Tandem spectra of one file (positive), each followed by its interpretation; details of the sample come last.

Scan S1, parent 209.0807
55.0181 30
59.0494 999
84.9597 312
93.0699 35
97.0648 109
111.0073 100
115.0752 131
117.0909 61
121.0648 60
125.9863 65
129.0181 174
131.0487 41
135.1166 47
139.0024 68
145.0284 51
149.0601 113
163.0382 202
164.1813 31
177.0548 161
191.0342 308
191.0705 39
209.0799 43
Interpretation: Ion formula C11H13O4+; adduct and structure open. Observed at 203 s.
Candidates for C11H12O4 [M+H]+, with the chance of each: 0.19 Sinapaldehyde, COc1cc(C=CC=O)cc(OC)c1O | 0.06 Methyl ferulate, COC(=O)C=Cc1ccc(O)c(OC)c1 | 0.75 none of these
Peak assignments: 59.0494 C3H7O+ | 97.0648 C6H9O+ | 111.0073 C5H3O3+ (C6H10O lost) | 121.0648 C8H9O+ (C3H4O3 lost) | 129.0181 C5H5O4+ (C6H8 lost) | 131.0487 C9H7O+ (C2H6O3 lost) | 145.0284 C9H5O2+ (C2H8O2 lost) | 149.0601 C9H9O2+ (C2H4O2 lost) | 163.0382 C9H7O3+ (C2H6O lost) | 177.0548 C10H9O3+ (CH4O lost) | 209.0799 C11H13O4+ (precursor)

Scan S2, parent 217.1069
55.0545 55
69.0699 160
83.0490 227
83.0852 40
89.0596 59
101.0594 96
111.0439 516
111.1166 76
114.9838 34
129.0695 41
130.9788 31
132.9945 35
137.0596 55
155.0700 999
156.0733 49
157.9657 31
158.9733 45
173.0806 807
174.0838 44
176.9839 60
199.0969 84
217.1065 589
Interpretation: Ion formula C10H17O5+; adduct and structure open. Observed at 208 s.
Peak assignments: 55.0545 C4H7+ | 69.0699 C5H9+ | 83.0490 C5H7O+ | 83.0852 C6H11+ | 89.0596 C4H9O2+ | 101.0594 C5H9O2+ | 111.0439 C6H7O2+ | 111.1166 C8H15+ | 137.0596 C8H9O2+ (C2H8O3 lost) | 155.0700 C8H11O3+ (C2H6O2 lost) | 173.0806 C8H13O4+ (C2H4O lost) | 199.0969 C10H15O4+ (H2O lost) | 217.1065 C10H17O5+ (precursor)

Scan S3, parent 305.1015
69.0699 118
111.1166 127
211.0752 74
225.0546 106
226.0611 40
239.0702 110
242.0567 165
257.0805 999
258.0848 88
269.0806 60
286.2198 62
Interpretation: Likely formula C16H16O6 ([M+H]+, ion C16H17O6+). Observed at 209 s.
Peak assignments: 69.0699 C5H9+ | 211.0752 C14H11O2+ (C2H6O4 lost) | 225.0546 C14H9O3+ (C2H8O3 lost) | 239.0702 C15H11O3+ (CH6O3 lost) | 257.0805 C15H13O4+ (CH4O2 lost) | 269.0806 C16H13O4+ (2 H2O lost)

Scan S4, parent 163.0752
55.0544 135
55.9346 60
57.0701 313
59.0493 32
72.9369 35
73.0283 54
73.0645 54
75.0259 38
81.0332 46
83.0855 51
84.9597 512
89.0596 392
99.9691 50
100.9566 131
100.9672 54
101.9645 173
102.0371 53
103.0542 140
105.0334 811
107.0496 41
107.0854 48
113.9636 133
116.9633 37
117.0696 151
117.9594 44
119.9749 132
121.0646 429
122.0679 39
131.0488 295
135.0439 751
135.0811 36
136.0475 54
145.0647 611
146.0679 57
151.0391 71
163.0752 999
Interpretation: Likely formula C10H10O2 ([M+H]+, ion C10H11O2+). Observed at 212 s.
Candidates for C10H10O2 [M+H]+, with the chance of each: 0.17 Benzoylacetone, CC(=O)CC(=O)c1ccccc1 | 0.10 tricyclo[5.2.1.04,10]dec-5-ene-2,9-dione, O=C1CC2C=CC3CC(=O)C1C23 | 0.05 9-oxatetracyclo[5.4.0.03,10.04,8]undec-5-en-2-one, O=C1C2CC3OC4C2C=CC4C13 | 0.68 none of these
Peak assignments: 55.0544 C4H7+ | 73.0283 C3H5O2+ (C7H6 lost) | 81.0332 C5H5O+ (C5H6O lost) | 103.0542 C8H7+ (C2H4O2 lost) | 105.0334 C7H5O+ (C3H6O lost) | 107.0496 C7H7O+ (C3H4O lost) | 107.0854 C8H11+ (C2O2 lost) | 117.0696 C9H9+ (CH2O2 lost) | 121.0646 C8H9O+ (C2H2O lost) | 131.0488 C9H7O+ (CH4O lost) | 135.0439 C8H7O2+ (C2H4 lost) | 135.0811 C9H11O+ (CO lost) | 145.0647 C10H9O+ (H2O lost) | 163.0752 C10H11O2+ (precursor)

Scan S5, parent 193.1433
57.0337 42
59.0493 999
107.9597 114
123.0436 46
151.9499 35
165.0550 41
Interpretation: Likely formula C9H20O4 ([M+H]+, ion C9H21O4+). Likely class: Organooxygen compounds. Observed at 215 s.
Candidates for C9H20O4 [M+H]+, with the chance of each: 0.35 2-[2-(2-hydroxypropoxy)propoxy]propan-1-ol, CC(O)COC(C)COC(C)CO | 0.05 3-[3-(3-hydroxypropoxy)propoxy]propan-1-ol, OCCCOCCCOCCCO | 0.03 1-[2-(2-hydroxypropoxy)propoxy]propan-2-ol, CC(O)COCC(C)OCC(C)O | 0.57 none of these
Peak assignments: 57.0337 C3H5O+ | 59.0493 C3H7O+

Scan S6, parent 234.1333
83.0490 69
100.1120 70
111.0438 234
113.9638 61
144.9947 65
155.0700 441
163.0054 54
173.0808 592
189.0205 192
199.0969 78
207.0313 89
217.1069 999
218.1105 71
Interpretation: Ion formula C10H20NO5+; adduct and structure open. Observed at 217 s.
Peak assignments: 83.0490 C5H7O+ | 111.0438 C6H7O2+ | 155.0700 C8H11O3+ (C2H9NO2 lost) | 173.0808 C8H13O4+ (C2H7NO lost) | 199.0969 C10H15O4+ (H2O + NH3 lost) | 217.1069 C10H17O5+ (NH3 lost)

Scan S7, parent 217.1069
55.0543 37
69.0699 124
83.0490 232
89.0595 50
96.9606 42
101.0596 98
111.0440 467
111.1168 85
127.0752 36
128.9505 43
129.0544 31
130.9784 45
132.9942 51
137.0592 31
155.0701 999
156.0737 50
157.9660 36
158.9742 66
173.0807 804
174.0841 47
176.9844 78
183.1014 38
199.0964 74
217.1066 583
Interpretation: Ion formula C10H17O5+; adduct and structure open. Observed at 219 s.
Peak assignments: 69.0699 C5H9+ | 83.0490 C5H7O+ | 89.0595 C4H9O2+ | 101.0596 C5H9O2+ | 111.0440 C6H7O2+ | 111.1168 C8H15+ | 155.0701 C8H11O3+ (C2H6O2 lost) | 173.0807 C8H13O4+ (C2H4O lost) | 199.0964 C10H15O4+ (H2O lost) | 217.1066 C10H17O5+ (precursor)

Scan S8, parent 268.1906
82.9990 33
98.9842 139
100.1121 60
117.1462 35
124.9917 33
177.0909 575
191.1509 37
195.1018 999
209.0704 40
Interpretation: Ion formula C15H26NO3+; adduct and structure open. Observed at 225 s.
Peak assignments: 195.1018 C11H15O3+ (C4H11N lost)

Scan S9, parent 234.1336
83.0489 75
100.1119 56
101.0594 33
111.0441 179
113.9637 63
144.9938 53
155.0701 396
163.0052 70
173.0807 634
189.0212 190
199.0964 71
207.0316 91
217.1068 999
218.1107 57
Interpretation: Ion formula C10H20NO5+; adduct and structure open. Observed at 228 s.
Peak assignments: 83.0489 C5H7O+ | 111.0441 C6H7O2+ | 155.0701 C8H11O3+ (C2H9NO2 lost) | 173.0807 C8H13O4+ (C2H7NO lost) | 199.0964 C10H15O4+ (H2O + NH3 lost) | 217.1068 C10H17O5+ (NH3 lost)

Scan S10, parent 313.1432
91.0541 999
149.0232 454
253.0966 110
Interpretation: Benzyl butyl phthalate, CCCCOC(=O)c1ccccc1C(=O)OCc1ccccc1 or a close isomer (C19H20O4, [M+H]+). Likely class: Benzene and substituted derivatives. Observed at 229 s.
Candidates for C19H20O4 [M+H]+, with the chance of each: 0.42 Benzyl butyl phthalate, CCCCOC(=O)c1ccccc1C(=O)OCc1ccccc1 | 0.58 none of these
Peak assignments: 91.0541 C7H7+ | 149.0232 C8H5O3+

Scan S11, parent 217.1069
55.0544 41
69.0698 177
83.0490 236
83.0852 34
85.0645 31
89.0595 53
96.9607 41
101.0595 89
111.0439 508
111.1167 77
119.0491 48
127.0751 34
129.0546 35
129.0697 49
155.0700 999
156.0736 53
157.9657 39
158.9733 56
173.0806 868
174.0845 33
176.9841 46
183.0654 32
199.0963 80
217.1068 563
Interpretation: Ion formula C10H17O5+; adduct and structure open. Observed at 229 s.
Peak assignments: 55.0544 C4H7+ | 69.0698 C5H9+ | 83.0490 C5H7O+ | 89.0595 C4H9O2+ | 101.0595 C5H9O2+ | 111.0439 C6H7O2+ | 111.1167 C8H15+ | 119.0491 C8H7O+ (C2H10O4 lost) | 155.0700 C8H11O3+ (C2H6O2 lost) | 173.0806 C8H13O4+ (C2H4O lost) | 199.0963 C10H15O4+ (H2O lost) | 217.1068 C10H17O5+ (precursor)

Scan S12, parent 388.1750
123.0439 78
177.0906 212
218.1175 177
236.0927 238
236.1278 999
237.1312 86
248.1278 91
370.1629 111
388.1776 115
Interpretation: Likely formula C21H25NO6 ([M+H]+, ion C21H26NO6+). Observed at 232 s.
Peak assignments: 123.0439 C7H7O2+ | 177.0906 C11H13O2+ | 218.1175 C13H16NO2+ | 236.0927 C12H14NO4+ | 236.1278 C13H18NO3+ | 248.1278 C14H18NO3+ | 370.1629 C21H24NO5+ (H2O lost) | 388.1776 C21H26NO6+ (precursor)

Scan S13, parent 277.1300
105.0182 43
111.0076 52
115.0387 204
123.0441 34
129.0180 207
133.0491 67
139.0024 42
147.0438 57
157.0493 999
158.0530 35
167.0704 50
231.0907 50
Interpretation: Best structure, with high confidence: Triethyl citrate, CCOC(=O)CC(O)(CC(=O)OCC)C(=O)OCC (C12H20O7, [M+H]+). Likely class: Carboxylic acids and derivatives. Observed at 236 s.
Candidates for C12H20O7 [M+H]+, with the chance of each: 0.92 Triethyl citrate, CCOC(=O)CC(O)(CC(=O)OCC)C(=O)OCC | 0.08 none of these
Peak assignments: 105.0182 C3H5O4+ | 111.0076 C5H3O3+ | 115.0387 C5H7O3+ | 129.0180 C5H5O4+ | 133.0491 C5H9O4+ | 147.0438 C9H7O2+ | 157.0493 C7H9O4+ | 167.0704 C9H11O3+

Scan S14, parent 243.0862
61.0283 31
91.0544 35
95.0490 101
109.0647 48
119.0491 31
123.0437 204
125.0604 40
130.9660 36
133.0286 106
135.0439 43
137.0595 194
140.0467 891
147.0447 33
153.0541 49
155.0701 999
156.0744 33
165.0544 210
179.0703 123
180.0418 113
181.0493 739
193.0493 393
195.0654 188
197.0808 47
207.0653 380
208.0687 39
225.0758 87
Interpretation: Likely formula C11H14O6 ([M+H]+, ion C11H15O6+). Likely class: Organooxygen compounds. Observed at 238 s.
Candidates for C11H14O6 [M+H]+, with the chance of each: 0.48 2,3-dihydroxy-1-(4-hydroxy-3,5-dimethoxyphenyl)propan-1-one, COc1cc(C(=O)C(O)CO)cc(OC)c1O | 0.04 methyl 2-hydroxy-2-(4-hydroxy-3,5-dimethoxyphenyl)acetate, COC(=O)C(O)c1cc(OC)c(O)c(OC)c1 | 0.48 none of these
Peak assignments: 95.0490 C6H7O+ | 109.0647 C7H9O+ | 123.0437 C7H7O2+ | 125.0604 C7H9O2+ | 133.0286 C8H5O2+ | 135.0439 C8H7O2+ | 137.0595 C8H9O2+ | 153.0541 C8H9O3+ (C3H6O3 lost) | 155.0701 C8H11O3+ (C3H4O3 lost) | 165.0544 C9H9O3+ (C2H6O3 lost) | 179.0703 C10H11O3+ (CH2O2 + H2O lost) | 181.0493 C9H9O4+ (C2H6O2 lost) | 193.0493 C10H9O4+ (CH6O2 lost) | 195.0654 C10H11O4+ (CH4O2 lost) | 197.0808 C10H13O4+ (CH2O2 lost) | 207.0653 C11H11O4+ (2 H2O lost) | 225.0758 C11H13O5+ (H2O lost)

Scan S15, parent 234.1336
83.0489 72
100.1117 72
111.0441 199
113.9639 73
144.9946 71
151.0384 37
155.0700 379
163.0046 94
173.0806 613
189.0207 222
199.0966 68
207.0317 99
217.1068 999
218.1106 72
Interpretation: Ion formula C10H20NO5+; adduct and structure open. Observed at 239 s.
Peak assignments: 83.0489 C5H7O+ | 111.0441 C6H7O2+ | 155.0700 C8H11O3+ (C2H9NO2 lost) | 173.0806 C8H13O4+ (C2H7NO lost) | 199.0966 C10H15O4+ (H2O + NH3 lost) | 217.1068 C10H17O5+ (NH3 lost)

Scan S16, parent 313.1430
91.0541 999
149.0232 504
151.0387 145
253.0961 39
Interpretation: Benzyl butyl phthalate, CCCCOC(=O)c1ccccc1C(=O)OCc1ccccc1 or a close isomer (C19H20O4, [M+H]+). Likely class: Benzene and substituted derivatives. Observed at 239 s.
Candidates for C19H20O4 [M+H]+, with the chance of each: 0.48 Benzyl butyl phthalate, CCCCOC(=O)c1ccccc1C(=O)OCc1ccccc1 | 0.52 none of these
Peak assignments: 91.0541 C7H7+ | 149.0232 C8H5O3+ | 151.0387 C8H7O3+

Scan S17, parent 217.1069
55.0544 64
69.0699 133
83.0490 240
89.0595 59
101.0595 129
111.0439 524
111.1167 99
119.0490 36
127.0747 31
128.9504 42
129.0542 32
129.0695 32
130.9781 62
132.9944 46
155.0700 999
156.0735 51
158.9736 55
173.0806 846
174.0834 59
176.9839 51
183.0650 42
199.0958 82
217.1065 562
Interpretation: Ion formula C10H17O5+; adduct and structure open. Co-elutes with S15, which gives this ion as a fragment: possibly formed in the source. Observed at 240 s.
Peak assignments: 55.0544 C4H7+ | 69.0699 C5H9+ | 83.0490 C5H7O+ | 89.0595 C4H9O2+ | 101.0595 C5H9O2+ | 111.0439 C6H7O2+ | 111.1167 C8H15+ | 155.0700 C8H11O3+ (C2H6O2 lost) | 173.0806 C8H13O4+ (C2H4O lost) | 183.0650 C9H11O4+ (CH6O lost) | 199.0958 C10H15O4+ (H2O lost) | 217.1065 C10H17O5+ (precursor)

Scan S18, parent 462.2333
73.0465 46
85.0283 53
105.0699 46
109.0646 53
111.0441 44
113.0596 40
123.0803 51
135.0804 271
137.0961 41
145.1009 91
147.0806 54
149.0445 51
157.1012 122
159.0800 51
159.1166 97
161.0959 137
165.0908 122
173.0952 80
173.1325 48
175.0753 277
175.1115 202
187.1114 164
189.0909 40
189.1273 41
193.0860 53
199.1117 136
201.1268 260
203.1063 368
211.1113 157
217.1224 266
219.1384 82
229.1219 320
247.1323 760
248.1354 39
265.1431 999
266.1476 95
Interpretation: Likely formula C21H32O10 ([M+NH4]+, ion C21H36NO10+). Likely class: Prenol lipids. Observed at 242 s.
Candidates for C21H32O10 [M+NH4]+, with the chance of each: 0.27 dihydrophaseic acid 4-O-glucoside, CC(C=CC1(O)C2(C)COC1(C)CC(OC1OC(CO)C(O)C(O)C1O)C2)=CC(=O)O | 0.05 CC1C2(OC3OC(CO)C(O)C(O)C3O)CC34CC(=O)OC3(CC(O)C4C)C1(C)CO2 | 0.68 none of these
Peak assignments: 85.0283 C4H5O2+ | 105.0699 C8H9+ | 109.0646 C7H9O+ | 111.0441 C6H7O2+ | 123.0803 C8H11O+ | 135.0804 C9H11O+ | 137.0961 C9H13O+ | 145.1009 C11H13+ | 147.0806 C10H11O+ | 149.0445 C5H9O5+ | 157.1012 C12H13+ | 159.0800 C11H11O+ | 159.1166 C12H15+ | 161.0959 C11H13O+ | 165.0908 C10H13O2+ | 173.0952 C12H13O+ | 173.1325 C13H17+ | 175.0753 C11H11O2+ | 175.1115 C12H15O+ | 187.1114 C13H15O+ | 189.1273 C13H17O+ | 193.0860 C11H13O3+ | 199.1117 C14H15O+ | 201.1268 C14H17O+ | 203.1063 C13H15O2+ | 211.1113 C15H15O+ | 217.1224 C14H17O2+ | 219.1384 C14H19O2+ | 229.1219 C15H17O2+ | 247.1323 C15H19O3+ | 265.1431 C15H21O4+

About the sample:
Organisms in the study include: Bacteria, Fungi
Mass spectrometer: Q Exactive Plus
Preparation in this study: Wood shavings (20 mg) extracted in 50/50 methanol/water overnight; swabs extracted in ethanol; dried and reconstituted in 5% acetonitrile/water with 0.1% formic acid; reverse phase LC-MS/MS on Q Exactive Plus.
This injection: extract: 50% methanol soak; material: wood shavings extract; method: reverse phase LC-MS/MS, Q Exactive Plus
Data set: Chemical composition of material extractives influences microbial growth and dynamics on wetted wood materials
Tags: metabolomics, built environment, wood
Accession: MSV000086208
